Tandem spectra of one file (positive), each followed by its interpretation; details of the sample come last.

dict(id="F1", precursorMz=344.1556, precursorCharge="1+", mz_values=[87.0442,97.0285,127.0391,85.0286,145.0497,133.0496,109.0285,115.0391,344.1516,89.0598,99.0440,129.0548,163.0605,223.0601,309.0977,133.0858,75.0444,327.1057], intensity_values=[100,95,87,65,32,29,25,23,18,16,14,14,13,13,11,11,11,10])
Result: C12H26NO10+; most likely C12H22O10 as [M+NH4]+. No structure assigned. Estimated probability 0.99. Observed at 47 s.
Peaks:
  75.0444 C3H7O2+
  85.0286 C4H5O2+
  87.0442 C4H7O2+
  89.0598 C4H9O2+
  97.0285 C5H5O2+
  99.0440 C5H7O2+
  109.0285 C6H5O2+
  115.0391 C5H7O3+
  127.0391 C6H7O3+
  129.0548 C6H9O3+
  133.0496 C5H9O4+
  133.0858 C6H13O3+
  145.0497 C6H9O4+ (C6H17NO6 lost)
  163.0605 C6H11O5+ (C6H15NO5 lost)
  344.1516 C12H26NO10+ precursor

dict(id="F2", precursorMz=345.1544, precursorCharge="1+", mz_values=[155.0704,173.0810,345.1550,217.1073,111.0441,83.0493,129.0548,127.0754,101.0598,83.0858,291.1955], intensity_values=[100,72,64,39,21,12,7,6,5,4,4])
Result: Ion formula C16H25O8+; adduct and structure open. Estimated probability 0.99. Observed at 9 s.
Peaks:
  83.0493 C5H7O+
  83.0858 C6H11+
  101.0598 C5H9O2+
  111.0441 C6H7O2+
  127.0754 C7H11O2+
  129.0548 C6H9O3+
  155.0704 C8H11O3+ (C8H14O5 lost)
  173.0810 C8H13O4+ (C8H12O4 lost)
  217.1073 C10H17O5+ (C6H8O3 lost)
  345.1550 C16H25O8+ precursor

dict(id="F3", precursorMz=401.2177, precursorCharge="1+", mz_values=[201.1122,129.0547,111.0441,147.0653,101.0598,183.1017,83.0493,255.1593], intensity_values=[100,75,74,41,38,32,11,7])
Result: Ion formula C20H33O8+; adduct and structure open. Likely class: Carboxylic acids and derivatives. Estimated probability 1.00. Observed at 42 s.
Peaks:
  83.0493 C5H7O+
  101.0598 C5H9O2+
  111.0441 C6H7O2+
  129.0547 C6H9O3+
  147.0653 C6H11O4+
  183.1017 C10H15O3+
  201.1122 C10H17O4+
  255.1593 C14H23O4+ (C6H10O4 lost)

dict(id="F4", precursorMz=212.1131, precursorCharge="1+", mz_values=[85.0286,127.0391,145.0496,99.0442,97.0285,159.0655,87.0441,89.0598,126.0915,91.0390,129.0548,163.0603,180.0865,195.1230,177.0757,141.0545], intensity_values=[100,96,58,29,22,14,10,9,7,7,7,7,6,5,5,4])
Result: C7H18NO6+; most likely C7H14O6 as [M+NH4]+. No structure assigned. Estimated probability 0.99. Observed at 49 s.
Peaks:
  85.0286 C4H5O2+ (C3H13NO4 lost)
  87.0441 C4H7O2+ (C3H11NO4 lost)
  89.0598 C4H9O2+ (C3H9NO4 lost)
  91.0390 C3H7O3+ (C4H11NO3 lost)
  97.0285 C5H5O2+ (C2H13NO4 lost)
  99.0442 C5H7O2+ (C2H11NO4 lost)
  127.0391 C6H7O3+ (CH11NO3 lost)
  129.0548 C6H9O3+ (CH9NO3 lost)
  141.0545 C7H9O3+ (H9NO3 lost)
  145.0496 C6H9O4+ (CH9NO2 lost)
  159.0655 C7H11O4+ (2 H2O + NH3 lost)
  163.0603 C6H11O5+ (CH7NO lost)
  177.0757 C7H13O5+ (H2O + NH3 lost)
  180.0865 C6H14NO5+ (CH4O lost)

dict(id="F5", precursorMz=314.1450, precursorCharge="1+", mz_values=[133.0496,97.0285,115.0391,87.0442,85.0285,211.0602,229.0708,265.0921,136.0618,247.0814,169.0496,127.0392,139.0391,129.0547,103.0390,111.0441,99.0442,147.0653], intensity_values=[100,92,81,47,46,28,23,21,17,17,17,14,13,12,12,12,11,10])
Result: C11H24NO9+; most likely C11H20O9 as [M+NH4]+. No structure assigned. Likely class: Organooxygen compounds. Estimated probability 0.98. Observed at 55 s.
Peaks:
  85.0285 C4H5O2+
  87.0442 C4H7O2+
  97.0285 C5H5O2+
  99.0442 C5H7O2+
  103.0390 C4H7O3+
  111.0441 C6H7O2+
  115.0391 C5H7O3+ (C6H17NO6 lost)
  127.0392 C6H7O3+ (C5H17NO6 lost)
  129.0547 C6H9O3+ (C5H15NO6 lost)
  133.0496 C5H9O4+ (C6H15NO5 lost)
  139.0391 C7H7O3+ (C4H17NO6 lost)
  147.0653 C6H11O4+ (C5H13NO5 lost)
  169.0496 C8H9O4+ (C3H15NO5 lost)
  211.0602 C10H11O5+ (CH13NO4 lost)
  229.0708 C10H13O6+ (CH11NO3 lost)
  247.0814 C10H15O7+ (CH9NO2 lost)
  265.0921 C10H17O8+ (CH7NO lost)

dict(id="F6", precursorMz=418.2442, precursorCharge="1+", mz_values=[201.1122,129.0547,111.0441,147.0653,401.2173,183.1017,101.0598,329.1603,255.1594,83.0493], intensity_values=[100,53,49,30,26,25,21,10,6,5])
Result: Ion formula C20H36NO8+; adduct and structure open. Estimated probability 1.00. Observed at 42 s.
Peaks:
  83.0493 C5H7O+
  101.0598 C5H9O2+
  111.0441 C6H7O2+
  129.0547 C6H9O3+
  147.0653 C6H11O4+
  183.1017 C10H15O3+
  201.1122 C10H17O4+
  255.1594 C14H23O4+ (C6H13NO4 lost)
  329.1603 C16H25O7+ (C4H11NO lost)
  401.2173 C20H33O8+ (NH3 lost)

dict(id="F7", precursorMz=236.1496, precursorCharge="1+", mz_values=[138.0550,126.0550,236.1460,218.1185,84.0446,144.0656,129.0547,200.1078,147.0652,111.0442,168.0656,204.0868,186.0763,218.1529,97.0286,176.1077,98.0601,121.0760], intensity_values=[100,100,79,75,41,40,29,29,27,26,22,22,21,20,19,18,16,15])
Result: Ion formula C10H22NO5+; adduct and structure open. This ion alone may not settle the call. Estimated probability 0.97. Observed at 39 s.
Peaks:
  84.0446 C4H6NO+ (C6H16O4 lost)
  97.0286 C5H5O2+ (C5H17NO3 lost)
  98.0601 C5H8NO+ (C5H14O4 lost)
  111.0442 C6H7O2+ (C4H15NO3 lost)
  126.0550 C6H8NO2+ (C4H14O3 lost)
  129.0547 C6H9O3+ (C4H13NO2 lost)
  138.0550 C7H8NO2+ (C3H14O3 lost)
  147.0652 C6H11O4+ (C4H11NO lost)

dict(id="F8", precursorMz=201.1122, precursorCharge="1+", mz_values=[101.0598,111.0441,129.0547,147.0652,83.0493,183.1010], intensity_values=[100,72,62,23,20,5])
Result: Ion formula C10H17O4+; adduct and structure open. Estimated probability 1.00. Observed at 61 s.
Peaks:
  83.0493 C5H7O+ (C5H10O3 lost)
  101.0598 C5H9O2+ (C5H8O2 lost)
  111.0441 C6H7O2+ (C4H10O2 lost)
  129.0547 C6H9O3+ (C4H8O lost)
  147.0652 C6H11O4+ (C4H6 lost)
  183.1010 C10H15O3+ (H2O lost)

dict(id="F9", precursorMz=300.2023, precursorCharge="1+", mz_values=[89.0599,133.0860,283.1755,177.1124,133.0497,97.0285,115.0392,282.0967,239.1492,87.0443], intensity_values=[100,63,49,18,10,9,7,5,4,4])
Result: Best structure, with high confidence: Hexaethylene glycol, OCCOCCOCCOCCOCCOCCO (C12H26O7, [M+NH4]+). Estimated probability 0.93. Observed at 44 s.
Possible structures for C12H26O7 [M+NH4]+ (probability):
  Hexaethylene glycol, OCCOCCOCCOCCOCCOCCO, p=0.93
  not listed, p=0.07
Peaks:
  87.0443 C4H7O2+
  89.0599 C4H9O2+ (*CCOCCO)
  97.0285 C5H5O2+
  115.0392 C5H7O3+ (C7H23NO4 lost)
  133.0497 C5H9O4+ (C7H21NO3 lost)
  133.0860 C6H13O3+ (*CCOCCOCCO)
  239.1492 C10H23O6+ (*OCCOCCOCCOCCOCCO)
  283.1755 C12H27O7+ (NH3 lost)

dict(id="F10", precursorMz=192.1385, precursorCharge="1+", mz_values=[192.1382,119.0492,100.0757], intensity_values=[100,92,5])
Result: Ion formula C12H18NO+; adduct and structure open. Likely class: Benzene and substituted derivatives. Estimated probability 1.00. Observed at 45 s.
Peaks:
  100.0757 C5H10NO+ (C7H8 lost)
  119.0492 C8H7O+ (C4H11N lost)
  192.1382 C12H18NO+ precursor

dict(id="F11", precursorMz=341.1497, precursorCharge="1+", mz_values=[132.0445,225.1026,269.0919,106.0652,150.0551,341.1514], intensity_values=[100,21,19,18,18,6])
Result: Ion formula C19H21N2O4+; adduct and structure open. Estimated probability 0.99. Observed at 5 s.
Peaks:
  106.0652 C7H8N+
  132.0445 C8H6NO+
  150.0551 C8H8NO2+ (C11H13NO2 lost)
  225.1026 C14H13N2O+ (C5H8O3 lost)
  269.0919 C15H13N2O3+ (C4H8O lost)
  341.1514 C19H21N2O4+ precursor

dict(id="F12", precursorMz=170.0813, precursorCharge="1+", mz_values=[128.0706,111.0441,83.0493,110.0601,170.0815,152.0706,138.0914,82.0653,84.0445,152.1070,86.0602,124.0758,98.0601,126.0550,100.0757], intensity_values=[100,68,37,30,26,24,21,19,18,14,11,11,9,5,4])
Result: Ion formula C8H12NO3+; adduct and structure open. May be an in-source fragment. Estimated probability 1.00. Observed at 60 s.
Peaks:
  82.0653 C5H8N+ (C3H4O3 lost)
  83.0493 C5H7O+ (C3H5NO2 lost)
  84.0445 C4H6NO+ (C4H6O2 lost)
  86.0602 C4H8NO+ (C4H4O2 lost)
  98.0601 C5H8NO+ (C3H4O2 lost)
  100.0757 C5H10NO+ (C3H2O2 lost)
  110.0601 C6H8NO+ (C2H4O2 lost)
  111.0441 C6H7O2+ (C2H5NO lost)
  124.0758 C7H10NO+ (CH2O2 lost)
  126.0550 C6H8NO2+ (C2H4O lost)
  128.0706 C6H10NO2+ (C2H2O lost)
  152.0706 C8H10NO2+ (H2O lost)
  170.0815 C8H12NO3+ precursor

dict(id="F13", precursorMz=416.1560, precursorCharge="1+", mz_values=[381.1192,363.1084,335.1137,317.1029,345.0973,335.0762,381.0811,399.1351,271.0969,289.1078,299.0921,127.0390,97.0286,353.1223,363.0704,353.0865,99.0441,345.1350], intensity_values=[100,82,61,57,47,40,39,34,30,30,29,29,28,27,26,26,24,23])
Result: C18H26NO10+; most likely C18H22O10 as [M+NH4]+. No structure assigned. Estimated probability 0.96. Observed at 46 s.
Peaks:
  97.0286 C5H5O2+
  99.0441 C5H7O2+
  127.0390 C6H7O3+
  271.0969 C16H15O4+ (C2H11NO6 lost)
  289.1078 C16H17O5+ (C2H9NO5 lost)
  299.0921 C17H15O5+ (CH11NO5 lost)
  317.1029 C17H17O6+ (CH9NO4 lost)
  335.0762 C16H15O8+ (C2H11NO2 lost)
  335.1137 C17H19O7+ (CH7NO3 lost)
  345.0973 C18H17O7+ (H9NO3 lost)
  353.0865 C16H17O9+ (C2H9NO lost)
  353.1223 C17H21O8+ (CH5NO2 lost)
  363.1084 C18H19O8+ (2 H2O + NH3 lost)
  381.1192 C18H21O9+ (H2O + NH3 lost)

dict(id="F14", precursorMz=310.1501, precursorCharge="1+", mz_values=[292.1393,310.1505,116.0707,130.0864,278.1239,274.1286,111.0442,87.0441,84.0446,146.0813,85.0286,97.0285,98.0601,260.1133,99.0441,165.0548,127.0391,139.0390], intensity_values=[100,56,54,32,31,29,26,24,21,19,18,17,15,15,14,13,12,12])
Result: Ion formula C12H24NO8+; adduct and structure open. Estimated probability 1.00. Observed at 54 s.
Peaks:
  84.0446 C4H6NO+
  85.0286 C4H5O2+
  87.0441 C4H7O2+
  97.0285 C5H5O2+
  98.0601 C5H8NO+
  99.0441 C5H7O2+
  111.0442 C6H7O2+ (C6H17NO6 lost)
  116.0707 C5H10NO2+ (C7H14O6 lost)
  127.0391 C6H7O3+ (C6H17NO5 lost)
  130.0864 C6H12NO2+ (C6H12O6 lost)
  139.0390 C7H7O3+ (C5H17NO5 lost)
  146.0813 C6H12NO3+ (C6H12O5 lost)
  165.0548 C9H9O3+ (C3H15NO5 lost)
  260.1133 C11H18NO6+ (CH6O2 lost)
  274.1286 C12H20NO6+ (2 H2O lost)
  278.1239 C11H20NO7+ (CH4O lost)
  292.1393 C12H22NO7+ (H2O lost)
  310.1505 C12H24NO8+ precursor

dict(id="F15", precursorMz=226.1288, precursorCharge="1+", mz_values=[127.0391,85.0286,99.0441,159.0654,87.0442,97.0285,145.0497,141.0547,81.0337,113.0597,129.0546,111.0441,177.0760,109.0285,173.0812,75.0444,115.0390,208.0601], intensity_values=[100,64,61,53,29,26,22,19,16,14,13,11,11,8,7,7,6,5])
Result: C8H20NO6+; most likely C8H16O6 as [M+NH4]+. No structure assigned. Likely class: Organooxygen compounds. Estimated probability 0.98. Observed at 57 s.
Peaks:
  75.0444 C3H7O2+ (C5H13NO4 lost)
  81.0337 C5H5O+ (C3H15NO5 lost)
  85.0286 C4H5O2+ (C4H15NO4 lost)
  87.0442 C4H7O2+ (C4H13NO4 lost)
  97.0285 C5H5O2+ (C3H15NO4 lost)
  99.0441 C5H7O2+ (C3H13NO4 lost)
  109.0285 C6H5O2+ (C2H15NO4 lost)
  111.0441 C6H7O2+ (C2H13NO4 lost)
  113.0597 C6H9O2+ (C2H11NO4 lost)
  115.0390 C5H7O3+ (C3H13NO3 lost)
  127.0391 C6H7O3+ (C2H13NO3 lost)
  129.0546 C6H9O3+ (C2H11NO3 lost)
  141.0547 C7H9O3+ (CH11NO3 lost)
  145.0497 C6H9O4+ (C2H11NO2 lost)
  159.0654 C7H11O4+ (CH9NO2 lost)
  173.0812 C8H13O4+ (2 H2O + NH3 lost)
  177.0760 C7H13O5+ (CH7NO lost)

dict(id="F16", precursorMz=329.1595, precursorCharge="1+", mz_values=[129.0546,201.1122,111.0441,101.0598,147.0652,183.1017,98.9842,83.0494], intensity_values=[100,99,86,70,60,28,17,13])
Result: Ion formula C16H25O7+; adduct and structure open. Estimated probability 0.99. Observed at 20 s.
Possible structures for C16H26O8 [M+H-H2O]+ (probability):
  6-[4-(5-carboxypentanoyloxy)butoxy]-6-oxohexanoic acid, O=C(O)CCCCC(=O)OCCCCOC(=O)CCCCC(=O)O, p=0.17
  6-[3-(5-carboxypentanoyloxy)butoxy]-6-oxohexanoic acid, CC(CCOC(=O)CCCCC(=O)O)OC(=O)CCCCC(=O)O, p=0.12
  CC(COC(=O)CCCCC(=O)O)COC(=O)CCCCC(=O)O, p=0.12
  not listed, p=0.59
Peaks:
  83.0494 C5H7O+
  101.0598 C5H9O2+
  111.0441 C6H7O2+
  129.0546 C6H9O3+
  147.0652 C6H11O4+ (C10H14O3 lost)
  183.1017 C10H15O3+ (C6H10O4 lost)
  201.1122 C10H17O4+ (C6H8O3 lost)

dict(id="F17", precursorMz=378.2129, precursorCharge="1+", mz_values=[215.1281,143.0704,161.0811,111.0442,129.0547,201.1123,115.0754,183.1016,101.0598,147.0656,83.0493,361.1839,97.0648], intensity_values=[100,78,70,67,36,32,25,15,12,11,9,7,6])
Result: C17H32NO8+; most likely C17H28O8 as [M+NH4]+. No structure assigned. Estimated probability 1.00. Observed at 50 s.
Possible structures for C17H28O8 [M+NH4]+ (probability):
  COC(=O)CCCCC(=O)OCCCCOC(=O)CCCCC(=O)O (in silico), p=0.07
  O=C(O)CCCCCC(=O)OCCCCOC(=O)CCCCC(=O)O (in silico), p=0.04
  not listed, p=0.89
Peaks:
  83.0493 C5H7O+
  97.0648 C6H9O+
  101.0598 C5H9O2+
  111.0442 C6H7O2+
  115.0754 C6H11O2+
  129.0547 C6H9O3+
  143.0704 C7H11O3+
  147.0656 C6H11O4+
  161.0811 C7H13O4+
  183.1016 C10H15O3+ (C7H17NO5 lost)
  201.1123 C10H17O4+ (C7H15NO4 lost)
  215.1281 C11H19O4+ (C6H13NO4 lost)

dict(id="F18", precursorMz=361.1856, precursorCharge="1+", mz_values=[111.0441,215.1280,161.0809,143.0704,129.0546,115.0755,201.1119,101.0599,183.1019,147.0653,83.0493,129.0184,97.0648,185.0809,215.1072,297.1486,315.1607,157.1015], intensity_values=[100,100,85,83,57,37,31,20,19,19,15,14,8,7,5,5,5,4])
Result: C17H29O8+; most likely C17H28O8 as [M+H]+. No structure assigned. Estimated probability 0.97. Observed at 16 s.
Peaks:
  83.0493 C5H7O+
  97.0648 C6H9O+
  101.0599 C5H9O2+
  111.0441 C6H7O2+
  115.0755 C6H11O2+
  129.0184 C5H5O4+
  129.0546 C6H9O3+
  143.0704 C7H11O3+
  147.0653 C6H11O4+
  157.1015 C12H13+
  161.0809 C7H13O4+
  183.1019 C10H15O3+ (C7H14O5 lost)
  185.0809 C9H13O4+ (C8H16O4 lost)
  201.1119 C10H17O4+ (C7H12O4 lost)
  215.1072 C14H15O2+ (C3H14O6 lost)
  215.1280 C11H19O4+ (C6H10O4 lost)

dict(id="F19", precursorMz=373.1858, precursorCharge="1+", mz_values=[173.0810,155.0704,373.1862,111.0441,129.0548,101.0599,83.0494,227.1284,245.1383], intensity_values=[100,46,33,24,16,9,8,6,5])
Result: Ion formula C18H29O8+; adduct and structure open. Estimated probability 0.92. Observed at 9 s.
Peaks:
  83.0494 C5H7O+
  101.0599 C5H9O2+
  111.0441 C6H7O2+
  129.0548 C6H9O3+
  155.0704 C8H11O3+
  173.0810 C8H13O4+
  227.1284 C12H19O4+ (C6H10O4 lost)
  245.1383 C12H21O5+ (C6H8O3 lost)
  373.1862 C18H29O8+ precursor

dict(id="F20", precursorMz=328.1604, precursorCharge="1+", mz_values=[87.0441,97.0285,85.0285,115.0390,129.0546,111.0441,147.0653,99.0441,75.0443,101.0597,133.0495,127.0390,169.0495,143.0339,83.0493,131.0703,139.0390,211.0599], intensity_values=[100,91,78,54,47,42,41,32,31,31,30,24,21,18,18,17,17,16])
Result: C12H26NO9+; most likely C12H22O9 as [M+NH4]+. No structure assigned. Estimated probability 0.97. Observed at 59 s.
Peaks:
  75.0443 C3H7O2+
  83.0493 C5H7O+
  85.0285 C4H5O2+
  87.0441 C4H7O2+
  97.0285 C5H5O2+
  99.0441 C5H7O2+
  101.0597 C5H9O2+
  111.0441 C6H7O2+
  115.0390 C5H7O3+
  127.0390 C6H7O3+
  129.0546 C6H9O3+ (C6H17NO6 lost)
  131.0703 C6H11O3+ (C6H15NO6 lost)
  133.0495 C5H9O4+ (C7H17NO5 lost)
  139.0390 C7H7O3+ (C5H19NO6 lost)
  143.0339 C6H7O4+ (C6H19NO5 lost)
  147.0653 C6H11O4+ (C6H15NO5 lost)
  169.0495 C8H9O4+ (C4H17NO5 lost)
  211.0599 C10H11O5+ (C2H15NO4 lost)

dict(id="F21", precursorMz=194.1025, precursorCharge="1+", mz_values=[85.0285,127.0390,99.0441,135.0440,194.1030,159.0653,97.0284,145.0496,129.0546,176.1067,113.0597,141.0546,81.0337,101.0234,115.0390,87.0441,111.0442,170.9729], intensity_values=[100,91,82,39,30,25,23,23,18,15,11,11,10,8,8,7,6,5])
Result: C7H16NO5+; most likely C7H12O5 as [M+NH4]+. No structure assigned. Estimated probability 0.98. Observed at 59 s.
Peaks:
  81.0337 C5H5O+ (C2H11NO4 lost)
  85.0285 C4H5O2+ (C3H11NO3 lost)
  87.0441 C4H7O2+ (C3H9NO3 lost)
  97.0284 C5H5O2+ (C2H11NO3 lost)
  99.0441 C5H7O2+ (C2H9NO3 lost)
  101.0234 C4H5O3+ (C3H11NO2 lost)
  111.0442 C6H7O2+ (CH9NO3 lost)
  113.0597 C6H9O2+ (CH7NO3 lost)
  115.0390 C5H7O3+ (C2H9NO2 lost)
  127.0390 C6H7O3+ (CH9NO2 lost)
  129.0546 C6H9O3+ (CH7NO2 lost)
  141.0546 C7H9O3+ (2 H2O + NH3 lost)
  145.0496 C6H9O4+ (CH7NO lost)
  159.0653 C7H11O4+ (H2O + NH3 lost)
  194.1030 C7H16NO5+ precursor

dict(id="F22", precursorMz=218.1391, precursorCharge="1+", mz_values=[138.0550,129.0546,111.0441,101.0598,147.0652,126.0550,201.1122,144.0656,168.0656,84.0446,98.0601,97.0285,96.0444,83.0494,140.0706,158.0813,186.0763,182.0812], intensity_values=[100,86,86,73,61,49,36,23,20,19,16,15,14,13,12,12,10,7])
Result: Ion formula C10H20NO4+; adduct and structure open. Estimated probability 1.00. Observed at 54 s.
Peaks:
  83.0494 C5H7O+ (C5H13NO3 lost)
  84.0446 C4H6NO+ (C6H14O3 lost)
  96.0444 C5H6NO+ (C5H14O3 lost)
  97.0285 C5H5O2+ (C5H15NO2 lost)
  98.0601 C5H8NO+ (C5H12O3 lost)
  101.0598 C5H9O2+ (C5H11NO2 lost)
  111.0441 C6H7O2+ (C4H13NO2 lost)
  129.0546 C6H9O3+ (C4H11NO lost)
  138.0550 C7H8NO2+ (C3H12O2 lost)
  140.0706 C7H10NO2+ (C3H10O2 lost)
  144.0656 C6H10NO3+ (C4H10O lost)
  147.0652 C6H11O4+ (C4H9N lost)
  158.0813 C7H12NO3+ (C3H8O lost)
  201.1122 C10H17O4+ (NH3 lost)

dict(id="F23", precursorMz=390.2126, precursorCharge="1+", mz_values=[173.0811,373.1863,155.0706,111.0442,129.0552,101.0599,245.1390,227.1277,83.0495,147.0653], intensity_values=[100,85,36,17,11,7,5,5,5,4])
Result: C18H32NO8+; most likely C18H28O8 as [M+NH4]+. No structure assigned. Estimated probability 1.00. Observed at 30 s.
Possible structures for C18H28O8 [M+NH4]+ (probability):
  O=C1CCCCC(=O)OCCOC(=O)CCCCC(=O)OCCCCO1 (in silico), p=0.11
  not listed, p=0.89
Peaks:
  83.0495 C5H7O+
  101.0599 C5H9O2+
  111.0442 C6H7O2+
  129.0552 C6H9O3+
  147.0653 C6H11O4+
  155.0706 C8H11O3+
  173.0811 C8H13O4+
  227.1277 C12H19O4+ (C6H13NO4 lost)
  245.1390 C12H21O5+ (C6H11NO3 lost)
  373.1863 C18H29O8+ (NH3 lost)

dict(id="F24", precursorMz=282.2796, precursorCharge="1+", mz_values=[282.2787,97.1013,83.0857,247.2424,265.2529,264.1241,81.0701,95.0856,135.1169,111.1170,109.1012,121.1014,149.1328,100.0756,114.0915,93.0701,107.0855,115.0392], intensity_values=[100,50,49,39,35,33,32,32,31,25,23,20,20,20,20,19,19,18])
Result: [M+H]+ of C18H35NO. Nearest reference: FA 18:1 amide; the fit is partial. Observed at 51 s.
Peaks:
  81.0701 C6H9+
  83.0857 C6H11+ (C12H25NO lost)
  95.0856 C7H11+ (C11H25NO lost)
  97.1013 C7H13+ (C11H23NO lost)
  100.0756 C5H10NO+ (C13H26 lost)
  107.0855 C8H11+ (C10H25NO lost)
  109.1012 C8H13+ (C10H23NO lost)
  111.1170 C8H15+ (C10H21NO lost)
  114.0915 C6H12NO+ (C12H24 lost)
  121.1014 C9H13+ (C9H23NO lost)
  135.1169 C10H15+ (C8H21NO lost)
  149.1328 C11H17+ (C7H19NO lost)
  247.2424 C18H31+ (H2O + NH3 lost)
  265.2529 C18H33O+ (NH3 lost)
  282.2787 C18H36NO+ precursor

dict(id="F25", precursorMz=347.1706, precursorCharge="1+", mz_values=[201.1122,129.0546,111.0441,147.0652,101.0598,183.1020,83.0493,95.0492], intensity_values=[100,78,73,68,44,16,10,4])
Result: C16H27O8+; most likely C16H26O8 as [M+H]+. No structure assigned. Estimated probability 0.92. Observed at 51 s.
Possible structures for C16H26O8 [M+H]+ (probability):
  6-[4-(5-carboxypentanoyloxy)butoxy]-6-oxohexanoic acid, O=C(O)CCCCC(=O)OCCCCOC(=O)CCCCC(=O)O, p=0.28
  6-[3-(5-carboxypentanoyloxy)butoxy]-6-oxohexanoic acid, CC(CCOC(=O)CCCCC(=O)O)OC(=O)CCCCC(=O)O, p=0.15
  CC(COC(=O)CCCCC(=O)O)COC(=O)CCCCC(=O)O, p=0.05
  not listed, p=0.52
Peaks:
  83.0493 C5H7O+
  95.0492 C6H7O+
  101.0598 C5H9O2+
  111.0441 C6H7O2+
  129.0546 C6H9O3+
  147.0652 C6H11O4+
  183.1020 C10H15O3+ (C6H12O5 lost)
  201.1122 C10H17O4+ (C6H10O4 lost)

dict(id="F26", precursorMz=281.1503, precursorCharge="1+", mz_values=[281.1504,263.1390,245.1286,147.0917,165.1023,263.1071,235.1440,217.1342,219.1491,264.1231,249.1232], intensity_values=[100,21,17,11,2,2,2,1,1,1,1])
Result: Ion formula C14H21N2O4+; adduct and structure open. Estimated probability 0.99. Observed at 40 s.
Peaks:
  147.0917 C9H11N2+ (C5H10O4 lost)
  165.1023 C9H13N2O+ (C5H8O3 lost)
  217.1342 C13H17N2O+ (CH2O2 + H2O lost)
  219.1491 C13H19N2O+ (CH2O3 lost)
  235.1440 C13H19N2O2+ (CH2O2 lost)
  245.1286 C14H17N2O2+ (2 H2O lost)
  249.1232 C13H17N2O3+ (CH4O lost)
  263.1390 C14H19N2O3+ (H2O lost)
  264.1231 C14H18NO4+ (NH3 lost)
  281.1504 C14H21N2O4+ precursor

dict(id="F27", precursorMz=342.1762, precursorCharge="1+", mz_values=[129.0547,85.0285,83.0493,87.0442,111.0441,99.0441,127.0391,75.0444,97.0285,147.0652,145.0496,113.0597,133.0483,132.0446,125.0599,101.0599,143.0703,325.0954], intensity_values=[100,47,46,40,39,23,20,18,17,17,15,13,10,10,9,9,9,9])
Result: C13H28NO9+; most likely C13H24O9 as [M+NH4]+. No structure assigned. Estimated probability 0.99. Observed at 56 s.
Peaks:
  75.0444 C3H7O2+
  83.0493 C5H7O+
  85.0285 C4H5O2+
  87.0442 C4H7O2+
  97.0285 C5H5O2+
  99.0441 C5H7O2+
  101.0599 C5H9O2+
  111.0441 C6H7O2+
  113.0597 C6H9O2+
  125.0599 C7H9O2+
  127.0391 C6H7O3+
  129.0547 C6H9O3+
  143.0703 C7H11O3+ (C6H17NO6 lost)
  145.0496 C6H9O4+ (C7H19NO5 lost)
  147.0652 C6H11O4+ (C7H17NO5 lost)

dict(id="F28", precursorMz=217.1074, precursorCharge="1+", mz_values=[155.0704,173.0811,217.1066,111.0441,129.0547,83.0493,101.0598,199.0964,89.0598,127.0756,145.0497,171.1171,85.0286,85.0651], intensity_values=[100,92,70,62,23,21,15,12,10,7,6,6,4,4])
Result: Ion formula C10H17O5+; adduct and structure open. Estimated probability 0.99. Observed at 52 s.
Peaks:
  83.0493 C5H7O+ (C5H10O4 lost)
  85.0286 C4H5O2+ (C6H12O3 lost)
  85.0651 C5H9O+ (C5H8O4 lost)
  89.0598 C4H9O2+ (C6H8O3 lost)
  101.0598 C5H9O2+ (C5H8O3 lost)
  111.0441 C6H7O2+ (C4H10O3 lost)
  127.0756 C7H11O2+ (C3H6O3 lost)
  129.0547 C6H9O3+ (C4H8O2 lost)
  145.0497 C6H9O4+ (C4H8O lost)
  155.0704 C8H11O3+ (C2H6O2 lost)
  173.0811 C8H13O4+ (C2H4O lost)
  199.0964 C10H15O4+ (H2O lost)
  217.1066 C10H17O5+ precursor

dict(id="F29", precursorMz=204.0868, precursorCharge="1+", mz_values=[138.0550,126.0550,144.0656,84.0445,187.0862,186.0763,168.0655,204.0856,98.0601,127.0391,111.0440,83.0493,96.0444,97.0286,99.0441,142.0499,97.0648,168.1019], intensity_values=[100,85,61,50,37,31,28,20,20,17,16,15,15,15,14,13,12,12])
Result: Ion formula C8H14NO5+; adduct and structure open. Estimated probability 1.00. Observed at 60 s.
Peaks:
  83.0493 C5H7O+ (C3H7NO4 lost)
  84.0445 C4H6NO+ (C4H8O4 lost)
  96.0444 C5H6NO+ (C3H8O4 lost)
  97.0286 C5H5O2+ (C3H9NO3 lost)
  97.0648 C6H9O+ (C2H5NO4 lost)
  98.0601 C5H8NO+ (C3H6O4 lost)
  99.0441 C5H7O2+ (C3H7NO3 lost)
  111.0440 C6H7O2+ (C2H7NO3 lost)
  126.0550 C6H8NO2+ (C2H6O3 lost)
  127.0391 C6H7O3+ (C2H7NO2 lost)
  138.0550 C7H8NO2+ (CH6O3 lost)
  142.0499 C6H8NO3+ (C2H6O2 lost)
  144.0656 C6H10NO3+ (C2H4O2 lost)
  168.0655 C8H10NO3+ (2 H2O lost)
  186.0763 C8H12NO4+ (H2O lost)
  204.0856 C8H14NO5+ precursor

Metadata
Source given for the study: environmental samples
Instrument: Q Exactive
Study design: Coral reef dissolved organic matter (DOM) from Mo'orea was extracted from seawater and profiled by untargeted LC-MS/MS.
Setting: coral reef, Mo'orea
Material: seawater DOM (PPL extract)
Method: Q Exactive LC-MS/MS, PPL extract
Study: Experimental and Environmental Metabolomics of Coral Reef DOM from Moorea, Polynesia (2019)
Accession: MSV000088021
